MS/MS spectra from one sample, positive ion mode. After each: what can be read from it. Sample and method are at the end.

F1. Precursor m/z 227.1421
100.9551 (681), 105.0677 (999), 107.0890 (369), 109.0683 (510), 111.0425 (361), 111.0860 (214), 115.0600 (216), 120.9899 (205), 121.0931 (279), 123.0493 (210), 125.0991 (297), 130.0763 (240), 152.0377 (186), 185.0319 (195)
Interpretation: No confident match or formula. RT 190 s.

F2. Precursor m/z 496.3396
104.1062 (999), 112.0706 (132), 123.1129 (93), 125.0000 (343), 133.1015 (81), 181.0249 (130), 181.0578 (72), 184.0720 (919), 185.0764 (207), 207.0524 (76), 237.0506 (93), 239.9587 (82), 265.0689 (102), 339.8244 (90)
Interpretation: LPC 16:0, C24H50NO7P, [M+H]+; lysophosphatidylcholine by its class-specific fragments. RT 1547 s.
Assigned peaks: 104.1062: C5H14NO+; 125.0000: C2H6O4P+; 133.1015: C10H13+

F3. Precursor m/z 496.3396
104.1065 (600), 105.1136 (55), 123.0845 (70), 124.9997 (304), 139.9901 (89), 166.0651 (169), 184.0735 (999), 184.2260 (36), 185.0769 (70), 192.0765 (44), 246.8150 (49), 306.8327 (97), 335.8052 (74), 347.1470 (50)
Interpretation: Level 3: LPC 16:0 | C24H50NO7P | [M+H]+. The spectrum gives chain length, not branching or attachment site. RT 1620 s.
Assigned peaks: 104.1065: C5H14NO+; 124.9997: C2H6O4P+; 166.0651: C12H8N+; 184.0735: C5H15NO4P+

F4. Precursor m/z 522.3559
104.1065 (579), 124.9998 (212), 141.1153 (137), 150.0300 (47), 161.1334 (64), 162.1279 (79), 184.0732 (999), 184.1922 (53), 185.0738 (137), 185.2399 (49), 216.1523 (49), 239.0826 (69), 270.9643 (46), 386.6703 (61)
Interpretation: Lipid: LPC 18:1 (C26H52NO7P, [M+H]+). RT 1901 s.
Assigned peaks: 104.1065: C5H14NO+; 124.9998: C2H6O4P+; 161.1334: C12H17+; 162.1279: C11H16N+; 184.0732: C5H15NO4P+; 239.0826: C12H16O3P+

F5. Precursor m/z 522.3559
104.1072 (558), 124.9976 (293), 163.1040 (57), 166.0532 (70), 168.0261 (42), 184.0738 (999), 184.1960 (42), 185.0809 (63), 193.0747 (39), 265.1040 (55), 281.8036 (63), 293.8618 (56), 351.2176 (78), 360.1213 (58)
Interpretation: Lipid: LPC 18:1 (C26H52NO7P, [M+H]+). RT 1970 s.
Assigned peaks: 104.1072: C5H14NO+; 184.0738: C5H15NO4P+; 185.0809: C9H13O4+

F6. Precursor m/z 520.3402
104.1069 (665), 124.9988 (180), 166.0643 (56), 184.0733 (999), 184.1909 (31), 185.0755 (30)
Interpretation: Level 3: LPC 18:2 | C26H50NO7P | [M+H]+. RT 1997 s.
Assigned peaks: 104.1069: C5H14NO+; 166.0643: C12H8N+; 184.0733: C5H15NO4P+

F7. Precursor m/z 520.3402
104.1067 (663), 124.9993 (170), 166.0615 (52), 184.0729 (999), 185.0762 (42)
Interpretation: Fragments are those of a lysophosphatidylcholine. Mass fits LPC 18:2, C26H50NO7P, as [M+H]+. RT 2030 s.
Assigned peaks: 104.1067: C5H14NO+; 124.9993: C2H6O4P+; 184.0729: C5H15NO4P+

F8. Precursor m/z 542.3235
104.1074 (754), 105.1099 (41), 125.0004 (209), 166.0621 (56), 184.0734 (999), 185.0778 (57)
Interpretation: Lipid: LPC 20:5 (C28H48NO7P, [M+H]+). RT 2094 s.
Assigned peaks: 104.1074: C5H14NO+; 125.0004: C2H6O4P+; 166.0621: C5H13NO3P+; 184.0734: C5H15NO4P+

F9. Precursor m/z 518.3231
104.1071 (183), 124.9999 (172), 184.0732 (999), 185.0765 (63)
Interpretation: lysophosphatidylcholine; LPC 18:3; C26H48NO7P; [M+H]+. Double-bond position and branching are not determined. RT 2099 s.
Assigned peaks: 104.1071: C5H14NO+; 124.9999: C2H6O4P+; 184.0732: C5H15NO4P+

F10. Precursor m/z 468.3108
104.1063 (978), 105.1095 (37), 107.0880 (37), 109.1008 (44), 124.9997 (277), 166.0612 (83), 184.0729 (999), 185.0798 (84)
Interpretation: Level 3: LPC 14:0 | C22H46NO7P | [M+H]+. RT 2127 s.
Assigned peaks: 104.1063: C5H14NO+; 109.1008: C8H13+; 124.9997: C2H6O4P+; 184.0729: C5H15NO4P+

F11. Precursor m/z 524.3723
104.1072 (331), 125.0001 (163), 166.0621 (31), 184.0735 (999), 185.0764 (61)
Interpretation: LPC 18:0, C26H54NO7P, [M+H]+; lysophosphatidylcholine by its class-specific fragments. RT 2130 s.
Assigned peaks: 104.1072: C5H14NO+; 125.0001: C2H6O4P+; 184.0735: C5H15NO4P+

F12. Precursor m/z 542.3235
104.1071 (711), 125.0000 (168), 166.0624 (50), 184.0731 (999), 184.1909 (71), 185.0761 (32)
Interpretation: Fragments are those of a lysophosphatidylcholine. Mass fits LPC 20:5, C28H48NO7P, as [M+H]+. RT 2139 s.
Assigned peaks: 104.1071: C5H14NO+; 125.0000: C2H6O4P+; 166.0624: C5H13NO3P+; 184.0731: C5H15NO4P+

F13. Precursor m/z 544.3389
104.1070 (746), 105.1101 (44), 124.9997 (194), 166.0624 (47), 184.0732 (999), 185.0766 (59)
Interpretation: Fragments are those of a lysophosphatidylcholine. Mass fits LPC 20:4, C28H50NO7P, as [M+H]+. RT 2148 s.
Assigned peaks: 104.1070: C5H14NO+; 124.9997: C2H6O4P+; 166.0624: C5H13NO3P+; 184.0732: C5H15NO4P+

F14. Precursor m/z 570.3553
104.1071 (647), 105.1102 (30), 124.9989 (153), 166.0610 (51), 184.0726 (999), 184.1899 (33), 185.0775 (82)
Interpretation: [M+H]+ of LPC 22:5, C30H52NO7P (rule-based lipid annotation). RT 2153 s.
Assigned peaks: 104.1071: C5H14NO+; 124.9989: C2H6O4P+; 184.0726: C5H15NO4P+

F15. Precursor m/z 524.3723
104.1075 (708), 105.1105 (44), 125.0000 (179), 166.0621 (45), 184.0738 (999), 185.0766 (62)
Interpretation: Fragments are those of a lysophosphatidylcholine. Mass fits LPC 18:0, C26H54NO7P, as [M+H]+. RT 2163 s.
Assigned peaks: 104.1075: C5H14NO+; 125.0000: C2H6O4P+; 166.0621: C5H13NO3P+; 184.0738: C5H15NO4P+

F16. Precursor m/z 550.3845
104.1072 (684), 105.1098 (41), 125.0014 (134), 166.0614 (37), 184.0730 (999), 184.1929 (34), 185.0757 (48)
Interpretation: Level 3: LPC 20:1 | C28H56NO7P | [M+H]+. RT 2168 s.
Assigned peaks: 104.1072: C5H14NO+; 184.0730: C5H15NO4P+

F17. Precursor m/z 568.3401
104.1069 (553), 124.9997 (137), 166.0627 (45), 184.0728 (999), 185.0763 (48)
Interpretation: [M+H]+ of LPC 22:6, C30H50NO7P (rule-based lipid annotation). RT 2171 s.
Assigned peaks: 104.1069: C5H14NO+; 124.9997: C2H6O4P+; 166.0627: C5H13NO3P+; 184.0728: C5H15NO4P+

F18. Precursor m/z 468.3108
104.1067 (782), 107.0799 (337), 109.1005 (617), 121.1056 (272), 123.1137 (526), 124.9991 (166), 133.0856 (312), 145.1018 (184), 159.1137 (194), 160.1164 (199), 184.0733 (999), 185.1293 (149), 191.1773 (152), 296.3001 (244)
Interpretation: Level 3: LPC 14:0 | C22H46NO7P | [M+H]+. RT 2173 s.
Assigned peaks: 104.1067: C5H14NO+; 109.1005: C8H13+; 124.9991: C2H6O4P+; 133.0856: C6H13O3+; 145.1018: C11H13+; 184.0733: C5H15NO4P+

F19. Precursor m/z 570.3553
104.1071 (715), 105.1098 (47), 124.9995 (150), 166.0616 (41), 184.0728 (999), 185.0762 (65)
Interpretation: Fragments are those of a lysophosphatidylcholine. Mass fits LPC 22:5, C30H52NO7P, as [M+H]+. Double-bond position and branching are not determined. RT 2180 s.
Assigned peaks: 104.1071: C5H14NO+; 124.9995: C2H6O4P+; 184.0728: C5H15NO4P+

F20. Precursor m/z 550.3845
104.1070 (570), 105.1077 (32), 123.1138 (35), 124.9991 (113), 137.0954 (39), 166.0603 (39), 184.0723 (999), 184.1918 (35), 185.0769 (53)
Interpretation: LPC 20:1, C28H56NO7P, [M+H]+; lysophosphatidylcholine by its class-specific fragments. RT 2204 s.
Assigned peaks: 104.1070: C5H14NO+; 124.9991: C2H6O4P+; 184.0723: C9H12O4+•

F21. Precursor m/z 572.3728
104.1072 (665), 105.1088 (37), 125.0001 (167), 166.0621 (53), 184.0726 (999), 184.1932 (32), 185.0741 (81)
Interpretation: Fragments are those of a lysophosphatidylcholine. Mass fits LPC 22:4, C30H54NO7P, as [M+H]+. RT 2220 s.
Assigned peaks: 104.1072: C5H14NO+; 125.0001: C2H6O4P+; 166.0621: C5H13NO3P+; 184.0726: C5H15NO4P+

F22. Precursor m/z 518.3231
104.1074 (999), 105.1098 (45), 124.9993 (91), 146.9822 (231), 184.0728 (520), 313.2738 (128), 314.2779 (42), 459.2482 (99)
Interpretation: Level 3: C24H50NO7P | [M+Na]+ | LPC 16:0 or isomer. Belongs to lysophosphatidylcholine. RT 2225 s.
Assigned peaks: 104.1074: C5H14NO+; 146.9822: C2H5NaO4P+; 313.2738: C19H37O3+; 459.2482: C21H41NaO7P+

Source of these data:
Listed for the study as a whole: rat, mouse
MS platform: 6530 QTOF/MS
Preparation in this study: Plasma samples from orally dosed animals analysed by LC-MS/MS on an Agilent 6530 QTOF.
Material: plasma
Title: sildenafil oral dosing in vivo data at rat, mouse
